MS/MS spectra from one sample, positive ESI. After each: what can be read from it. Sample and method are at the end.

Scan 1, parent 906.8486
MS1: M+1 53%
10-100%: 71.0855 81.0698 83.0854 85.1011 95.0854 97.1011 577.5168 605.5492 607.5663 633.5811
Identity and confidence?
Level 3: TG 54:1 | C57H108O6 | [M+NH4]+. Sum composition; the individual chains are not resolved. Retention 25.7 min.
Peaks: m/z 633.5811 C41H77O4+; m/z 607.5663 C39H75O4+; m/z 605.5492 C39H73O4+; m/z 577.5168 C37H69O4+; m/z 97.1011 C7H13+; m/z 95.0854 C7H11+; m/z 85.1011 C6H13+; m/z 83.0854 C6H11+; m/z 81.0698 C6H9+; m/z 71.0855 C5H11+

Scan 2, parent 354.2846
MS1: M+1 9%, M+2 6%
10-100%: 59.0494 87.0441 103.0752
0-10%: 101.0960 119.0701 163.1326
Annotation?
Ion C17H40NO6+, likely [M+NH4]+ of C17H36O6; structure open. Retention 30.1 min.
Structure candidates for C17H36O6 [M+NH4]+, most likely first: CCCCOCCOCCOCOCCOCCOCCCC, p=0.25; other, p=0.75
Peaks: m/z 103.0752 C5H11O2+; m/z 101.0960 C6H13O+; m/z 87.0441 C4H7O2+; m/z 59.0494 C3H7O+

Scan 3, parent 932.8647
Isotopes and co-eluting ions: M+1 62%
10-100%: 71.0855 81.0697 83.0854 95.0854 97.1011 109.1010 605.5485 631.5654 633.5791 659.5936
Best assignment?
triacylglycerol; TG 56:2; C59H110O6; [M+NH4]+. Retention 25.5 min.
Peaks: m/z 633.5791 C41H77O4+; m/z 631.5654 C41H75O4+; m/z 605.5485 C39H73O4+; m/z 109.1010 C8H13+; m/z 97.1011 C7H13+; m/z 95.0854 C7H11+; m/z 83.0854 C6H11+; m/z 81.0697 C6H9+; m/z 71.0855 C5H11+

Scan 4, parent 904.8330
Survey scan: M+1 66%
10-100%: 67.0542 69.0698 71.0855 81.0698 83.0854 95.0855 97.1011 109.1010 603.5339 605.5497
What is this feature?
[M+NH4]+ of TG 54:2, C57H106O6 (rule-based lipid annotation). Retention 24.9 min.
Peaks: m/z 605.5497 C39H73O4+; m/z 603.5339 C39H71O4+; m/z 109.1010 C8H13+; m/z 97.1011 C7H13+; m/z 95.0855 C7H11+; m/z 83.0854 C6H11+; m/z 81.0698 C6H9+; m/z 71.0855 C5H11+; m/z 69.0698 C5H9+; m/z 67.0542 C5H7+

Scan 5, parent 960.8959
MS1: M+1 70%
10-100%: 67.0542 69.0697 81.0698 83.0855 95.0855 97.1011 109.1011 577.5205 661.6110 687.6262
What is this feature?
triacylglycerol; TG 58:2; C61H114O6; [M+NH4]+. Retention 26.2 min.
Peaks: m/z 687.6262 C45H83O4+; m/z 661.6110 C43H81O4+; m/z 577.5205 C37H69O4+; m/z 109.1011 C8H13+; m/z 97.1011 C7H13+; m/z 95.0855 C7H11+; m/z 83.0855 C6H11+; m/z 81.0698 C6H9+; m/z 69.0697 C5H9+; m/z 67.0542 C5H7+

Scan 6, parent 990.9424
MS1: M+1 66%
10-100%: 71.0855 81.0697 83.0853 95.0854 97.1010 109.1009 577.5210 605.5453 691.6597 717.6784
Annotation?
Level 3: TG 60:1 | C63H120O6 | [M+NH4]+. Retention 28.0 min.
Peaks: m/z 691.6597 C45H87O4+; m/z 109.1009 C8H13+; m/z 97.1010 C7H13+; m/z 95.0854 C7H11+; m/z 83.0853 C6H11+; m/z 81.0697 C6H9+; m/z 71.0855 C5H11+

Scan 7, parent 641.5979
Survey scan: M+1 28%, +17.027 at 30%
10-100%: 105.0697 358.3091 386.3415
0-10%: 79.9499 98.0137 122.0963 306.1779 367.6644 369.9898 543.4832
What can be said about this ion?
Ion C42H77N2O2+, likely [M+H]+ of C42H76N2O2; structure open. Retention 27.8 min.
Structure candidates for C42H76N2O2 [M+H]+, most likely first: CCCCCCCCCCCCCCCCCC(=O)NCc1cccc(CNC(=O)CCCCCCCCCCCCCCC)c1 (in silico), p=0.21; other, p=0.79
Peaks: m/z 386.3415 C26H44NO+; m/z 358.3091 C24H40NO+; m/z 122.0963 C8H12N+; m/z 105.0697 C8H9+

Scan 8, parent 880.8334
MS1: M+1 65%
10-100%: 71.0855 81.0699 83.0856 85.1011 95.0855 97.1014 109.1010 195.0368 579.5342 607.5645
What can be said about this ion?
Level 3: TG 52:0 | C55H106O6 | [M+NH4]+. Sum composition; the individual chains are not resolved. Retention 25.7 min.
Peaks: m/z 607.5645 C39H75O4+; m/z 579.5342 C37H71O4+; m/z 109.1010 C8H13+; m/z 97.1014 C7H13+; m/z 95.0855 C7H11+; m/z 85.1011 C6H13+; m/z 83.0856 C6H11+; m/z 81.0699 C6H9+; m/z 71.0855 C5H11+

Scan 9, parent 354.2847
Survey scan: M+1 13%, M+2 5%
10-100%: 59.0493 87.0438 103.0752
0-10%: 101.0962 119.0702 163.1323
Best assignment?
Ion C17H40NO6+, likely [M+NH4]+ of C17H36O6; structure open. Retention 29.4 min.
Structure candidates for C17H36O6 [M+NH4]+, most likely first: CCCCOCCOCCOCOCCOCCOCCCC, p=0.25; other, p=0.75
Peaks: m/z 163.1323 C8H19O3+; m/z 103.0752 C5H11O2+; m/z 101.0962 C6H13O+; m/z 87.0438 C4H7O2+; m/z 59.0493 C3H7O+

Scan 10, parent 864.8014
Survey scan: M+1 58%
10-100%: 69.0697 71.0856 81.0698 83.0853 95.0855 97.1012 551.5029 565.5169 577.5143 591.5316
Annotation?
Lipid: TG 51:1 (C54H102O6, [M+NH4]+). Retention 24.5 min.
Peaks: m/z 591.5316 C38H71O4+; m/z 565.5169 C36H69O4+; m/z 551.5029 C35H67O4+; m/z 97.1012 C7H13+; m/z 95.0855 C7H11+; m/z 83.0853 C6H11+; m/z 81.0698 C6H9+; m/z 71.0856 C5H11+; m/z 69.0697 C5H9+

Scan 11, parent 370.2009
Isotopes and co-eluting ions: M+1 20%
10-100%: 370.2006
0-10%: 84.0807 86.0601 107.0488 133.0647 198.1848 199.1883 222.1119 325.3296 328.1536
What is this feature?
Composition C22H28NO4+; not identified further. Retention 26.8 min.
Peaks: m/z 370.2006 C22H28NO4+ (precursor); m/z 328.1536 C19H22NO4+ loss of C3H6; m/z 222.1119 C12H16NO3+; m/z 133.0647 C9H9O+; m/z 107.0488 C7H7O+; m/z 86.0601 C4H8NO+; m/z 84.0807 C5H10N+

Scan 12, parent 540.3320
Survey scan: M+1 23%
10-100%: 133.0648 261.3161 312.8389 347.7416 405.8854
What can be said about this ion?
Not annotated. Retention 25.3 min.

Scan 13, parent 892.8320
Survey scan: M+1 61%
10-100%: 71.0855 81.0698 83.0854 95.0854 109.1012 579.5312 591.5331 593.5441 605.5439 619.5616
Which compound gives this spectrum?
Composition C56H110NO6+; not identified further. Likely class: Glycerolipids. Retention 25.3 min.
Peaks: m/z 591.5331 C38H71O4+; m/z 109.1012 C8H13+; m/z 95.0854 C7H11+; m/z 83.0854 C6H11+; m/z 81.0698 C6H9+; m/z 71.0855 C5H11+

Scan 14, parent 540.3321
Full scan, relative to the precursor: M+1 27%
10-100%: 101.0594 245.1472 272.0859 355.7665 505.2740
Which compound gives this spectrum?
No annotation. Retention 27.2 min.

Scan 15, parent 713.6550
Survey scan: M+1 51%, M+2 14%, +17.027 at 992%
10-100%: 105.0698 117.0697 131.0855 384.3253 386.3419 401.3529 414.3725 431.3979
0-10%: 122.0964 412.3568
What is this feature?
Best formula C46H84N2O3 as [M+H]+; not identified further. Retention 26.5 min.
Peaks: m/z 431.3979 C28H51N2O+; m/z 414.3725 C28H48NO+; m/z 412.3568 C28H46NO+; m/z 401.3529 C26H45N2O+; m/z 386.3419 C26H44NO+; m/z 384.3253 C26H42NO+; m/z 131.0855 C10H11+; m/z 122.0964 C8H12N+; m/z 117.0697 C9H9+; m/z 105.0698 C8H9+

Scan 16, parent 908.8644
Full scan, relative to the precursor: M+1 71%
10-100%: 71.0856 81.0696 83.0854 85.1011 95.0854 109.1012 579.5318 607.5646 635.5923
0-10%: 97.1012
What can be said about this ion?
Lipid: TG 54:0 (C57H110O6, [M+NH4]+). Only the total of carbons and double bonds is known. Retention 26.4 min.
Peaks: m/z 607.5646 C39H75O4+; m/z 579.5318 C37H71O4+; m/z 109.1012 C8H13+; m/z 97.1012 C7H13+; m/z 95.0854 C7H11+; m/z 85.1011 C6H13+; m/z 83.0854 C6H11+; m/z 81.0696 C6H9+; m/z 71.0856 C5H11+

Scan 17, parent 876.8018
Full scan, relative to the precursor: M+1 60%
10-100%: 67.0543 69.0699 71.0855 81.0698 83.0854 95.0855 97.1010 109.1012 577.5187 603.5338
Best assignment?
Level 3: TG 52:2 | C55H102O6 | [M+NH4]+. Sum composition; the individual chains are not resolved. Retention 24.2 min.
Peaks: m/z 603.5338 C39H71O4+; m/z 577.5187 C37H69O4+; m/z 109.1012 C8H13+; m/z 97.1010 C7H13+; m/z 95.0855 C7H11+; m/z 83.0854 C6H11+; m/z 81.0698 C6H9+; m/z 71.0855 C5H11+; m/z 69.0699 C5H9+; m/z 67.0543 C5H7+

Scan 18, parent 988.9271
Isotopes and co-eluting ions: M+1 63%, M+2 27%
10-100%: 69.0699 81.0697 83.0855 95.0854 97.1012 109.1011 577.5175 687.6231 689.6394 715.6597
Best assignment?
Level 3: TG 60:2 | C63H118O6 | [M+NH4]+. Only the total of carbons and double bonds is known. Retention 26.9 min.
Peaks: m/z 715.6597 C47H87O4+; m/z 577.5175 C37H69O4+; m/z 109.1011 C8H13+; m/z 97.1012 C7H13+; m/z 95.0854 C7H11+; m/z 83.0855 C6H11+; m/z 81.0697 C6H9+; m/z 69.0699 C5H9+

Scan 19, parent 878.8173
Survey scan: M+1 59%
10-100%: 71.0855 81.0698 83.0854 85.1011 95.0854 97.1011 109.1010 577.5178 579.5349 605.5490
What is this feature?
Lipid: TG 52:1 (C55H104O6, [M+NH4]+). Retention 24.9 min.
Peaks: m/z 605.5490 C39H73O4+; m/z 579.5349 C37H71O4+; m/z 577.5178 C37H69O4+; m/z 109.1010 C8H13+; m/z 97.1011 C7H13+; m/z 95.0854 C7H11+; m/z 85.1011 C6H13+; m/z 83.0854 C6H11+; m/z 81.0698 C6H9+; m/z 71.0855 C5H11+

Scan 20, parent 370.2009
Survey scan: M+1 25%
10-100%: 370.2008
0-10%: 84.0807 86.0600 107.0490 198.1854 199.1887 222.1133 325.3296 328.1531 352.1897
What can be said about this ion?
Composition C22H28NO4+; not identified further. Retention 27.6 min.
Peaks: m/z 370.2008 C22H28NO4+ (precursor); m/z 352.1897 C22H26NO3+ loss of H2O; m/z 328.1531 C19H22NO4+ loss of C3H6; m/z 107.0490 C7H7O+; m/z 86.0600 C4H8NO+; m/z 84.0807 C5H10N+

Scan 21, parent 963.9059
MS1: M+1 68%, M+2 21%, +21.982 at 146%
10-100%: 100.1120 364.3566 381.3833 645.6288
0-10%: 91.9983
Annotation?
No confident match or formula. Retention 24.1 min.

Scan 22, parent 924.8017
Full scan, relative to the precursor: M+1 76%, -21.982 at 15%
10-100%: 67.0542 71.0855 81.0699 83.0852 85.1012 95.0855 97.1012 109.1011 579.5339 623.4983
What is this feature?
Level 3: TG 56:6 | C59H102O6 | [M+NH4]+. Retention 23.8 min.
Peaks: m/z 579.5339 C37H71O4+; m/z 109.1011 C8H13+; m/z 97.1012 C7H13+; m/z 95.0855 C7H11+; m/z 85.1012 C6H13+; m/z 83.0852 C6H11+; m/z 81.0699 C6H9+; m/z 71.0855 C5H11+; m/z 67.0542 C5H7+

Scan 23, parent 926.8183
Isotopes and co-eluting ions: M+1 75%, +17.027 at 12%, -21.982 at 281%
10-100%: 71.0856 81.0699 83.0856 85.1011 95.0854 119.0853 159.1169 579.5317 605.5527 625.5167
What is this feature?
Composition C59H108NO6+; not identified further. Retention 24.1 min.
Peaks: m/z 625.5167 C41H69O4+; m/z 605.5527 C42H71NO+•; m/z 579.5317 C37H71O4+; m/z 159.1169 C12H15+; m/z 119.0853 C9H11+; m/z 95.0854 C7H11+; m/z 85.1011 C6H13+; m/z 83.0856 C6H11+; m/z 81.0699 C6H9+; m/z 71.0856 C5H11+

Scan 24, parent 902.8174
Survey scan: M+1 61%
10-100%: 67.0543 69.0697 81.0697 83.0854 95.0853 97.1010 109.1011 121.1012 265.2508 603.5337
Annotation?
triacylglycerol; TG 54:3; C57H104O6; [M+NH4]+. Retention 24.0 min.
Peaks: m/z 603.5337 C39H71O4+; m/z 121.1012 C9H13+; m/z 109.1011 C8H13+; m/z 97.1010 C7H13+; m/z 95.0853 C7H11+; m/z 83.0854 C6H11+; m/z 81.0697 C6H9+; m/z 69.0697 C5H9+; m/z 67.0543 C5H7+

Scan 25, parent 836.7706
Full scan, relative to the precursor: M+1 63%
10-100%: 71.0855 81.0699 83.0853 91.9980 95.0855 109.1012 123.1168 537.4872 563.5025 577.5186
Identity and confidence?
Composition C52H102NO6+; not identified further. Likely class: Glycerolipids. Retention 23.8 min.
Peaks: m/z 577.5186 C37H69O4+; m/z 563.5025 C36H67O4+; m/z 537.4872 C34H65O4+; m/z 123.1168 C9H15+; m/z 109.1012 C8H13+; m/z 95.0855 C7H11+; m/z 83.0853 C6H11+; m/z 81.0699 C6H9+; m/z 71.0855 C5H11+

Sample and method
Organism: Homo sapiens
Acquired on: Thermo Q Exactive Orbitrap
This injection: material: lung cancer cells; method: reversed phase C30, positive mode; strain: A549; treatment: 13C3 serine tracer; genotype: wild type; time: 24 hours
Data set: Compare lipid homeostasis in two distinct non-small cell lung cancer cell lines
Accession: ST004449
